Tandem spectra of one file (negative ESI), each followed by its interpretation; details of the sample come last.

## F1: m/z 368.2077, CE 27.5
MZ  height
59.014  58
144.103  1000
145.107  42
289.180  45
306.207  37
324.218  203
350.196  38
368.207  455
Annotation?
Ion C19H30NO6-, likely [M-H]- of C19H31NO6; structure open.

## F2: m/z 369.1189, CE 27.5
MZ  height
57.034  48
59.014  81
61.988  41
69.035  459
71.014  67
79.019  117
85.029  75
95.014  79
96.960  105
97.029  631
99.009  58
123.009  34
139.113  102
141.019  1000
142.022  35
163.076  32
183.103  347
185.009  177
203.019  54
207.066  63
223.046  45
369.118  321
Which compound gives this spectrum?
Ion C17H21O9-, likely [M-H]- of C17H22O9; structure open.

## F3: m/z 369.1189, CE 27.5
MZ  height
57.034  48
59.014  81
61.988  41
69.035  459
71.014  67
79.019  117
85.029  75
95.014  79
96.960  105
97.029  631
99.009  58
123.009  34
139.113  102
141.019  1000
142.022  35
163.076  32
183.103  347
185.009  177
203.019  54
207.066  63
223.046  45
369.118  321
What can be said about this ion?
Fragments: 185.009 C7H5O6-, 183.103 C10H15O3-, 141.019 C6H5O4-, 97.029 C5H5O2-, 79.019 C5H3O-, 69.035 C4H5O-. Ion C17H21O9-, likely [M-H]- of C17H22O9; structure open.

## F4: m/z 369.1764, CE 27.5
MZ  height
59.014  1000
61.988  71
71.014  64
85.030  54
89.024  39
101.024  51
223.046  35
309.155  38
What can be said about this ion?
Main product ions: 71.014 C3H3O2-, 59.014 C2H3O2-. Best ion formula, uncertain: C15H29O10-.

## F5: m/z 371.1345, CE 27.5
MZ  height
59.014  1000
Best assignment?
The ion is C17H23O9-.

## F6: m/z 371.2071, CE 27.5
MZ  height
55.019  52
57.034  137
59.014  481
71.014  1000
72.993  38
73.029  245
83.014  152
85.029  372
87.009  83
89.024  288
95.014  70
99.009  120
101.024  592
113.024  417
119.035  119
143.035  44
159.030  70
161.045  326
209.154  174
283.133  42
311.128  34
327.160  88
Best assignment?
Ion C19H31O7-, likely [M-H]- of C19H32O7; structure open.

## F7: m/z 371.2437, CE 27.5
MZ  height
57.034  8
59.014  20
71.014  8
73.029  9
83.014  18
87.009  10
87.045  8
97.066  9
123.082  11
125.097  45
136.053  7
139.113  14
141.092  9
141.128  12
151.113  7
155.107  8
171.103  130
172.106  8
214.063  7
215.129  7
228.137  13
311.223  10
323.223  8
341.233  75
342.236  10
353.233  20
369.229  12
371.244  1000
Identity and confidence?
Fragment formulas: 171.103 C9H15O3-, 125.097 C8H13O-. Ion C20H35O6-, likely [M-H]- of C20H36O6; structure open.

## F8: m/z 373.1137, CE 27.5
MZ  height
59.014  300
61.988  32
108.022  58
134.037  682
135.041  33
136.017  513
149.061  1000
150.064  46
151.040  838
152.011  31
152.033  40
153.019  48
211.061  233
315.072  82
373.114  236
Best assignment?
Fragments: 211.061 C10H11O5-, 151.040 C8H7O3-, 149.061 C9H9O2-, 59.014 C2H3O2-. Level 3: related to the [M-H]- ion of 3-[4-methoxy-2-[(2S,3R,4S,5S,6R)-3,4,5-trihydroxy-6-(hydroxymethyl)oxan-2-yl]oxyphenyl]prop-2-enoic acid, COc1ccc(C=CC(=O)O)c(OC2OC(CO)C(O)C(O)C2O)c1, with +H2O (+18.0106 Da). That gives C16H21O10-. The link is tentative. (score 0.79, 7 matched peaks).

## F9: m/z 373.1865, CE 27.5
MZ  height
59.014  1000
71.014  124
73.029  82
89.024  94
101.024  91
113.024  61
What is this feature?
Main product ions: 113.024 C5H5O3-, 101.024 C4H5O3-, 89.024 C3H5O3-, 73.029 C3H5O2-, 71.014 C3H3O2-, 59.014 C2H3O2-. Ion C18H29O8-, likely [M-H]- of C18H30O8; structure open.

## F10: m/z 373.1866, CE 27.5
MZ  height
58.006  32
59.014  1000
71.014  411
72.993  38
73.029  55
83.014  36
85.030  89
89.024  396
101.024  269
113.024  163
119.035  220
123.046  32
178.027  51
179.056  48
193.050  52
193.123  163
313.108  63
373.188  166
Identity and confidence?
Diagnostic: 59.014 acetate or sugar cross-ring ion. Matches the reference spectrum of 2-[2-[(Z)-pent-2-enyl]-3-[3,4,5-trihydroxy-6-(hydroxymethyl)oxan-2-yl]oxycyclopentyl]acetic acid. Formula C18H30O8, ion [M-H]-, structure CCC=CCC1C(CC(=O)O)CCC1OC1OC(CO)C(O)C(O)C1O. Isomers are not excluded. Class: Lipids and lipid-like molecules / Fatty Acyls. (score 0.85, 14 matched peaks).

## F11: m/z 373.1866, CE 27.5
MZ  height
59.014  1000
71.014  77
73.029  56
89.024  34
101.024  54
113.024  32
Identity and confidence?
Main product ions: 73.029 C3H5O2-, 71.014 C3H3O2-, 59.014 C2H3O2-. Ion C18H29O8-, likely [M-H]- of C18H30O8; structure open.

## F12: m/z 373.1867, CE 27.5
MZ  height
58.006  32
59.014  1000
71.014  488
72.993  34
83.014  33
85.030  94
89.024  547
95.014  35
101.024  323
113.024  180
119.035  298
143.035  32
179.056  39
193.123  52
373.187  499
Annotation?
Marker ions: 59.014 acetate or sugar cross-ring ion. C18H30O8, seen as [M-H]-. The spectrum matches 2-[2-[(Z)-pent-2-enyl]-3-[3,4,5-trihydroxy-6-(hydroxymethyl)oxan-2-yl]oxycyclopentyl]acetic acid, CCC=CCC1C(CC(=O)O)CCC1OC1OC(CO)C(O)C(O)C1O (MSI level 2). Isomers are not excluded. Compound class: Lipids and lipid-like molecules / Fatty Acyls. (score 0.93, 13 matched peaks).

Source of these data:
Source given for the study: Boehmeria nivea
Instrument: Q Exactive
Project: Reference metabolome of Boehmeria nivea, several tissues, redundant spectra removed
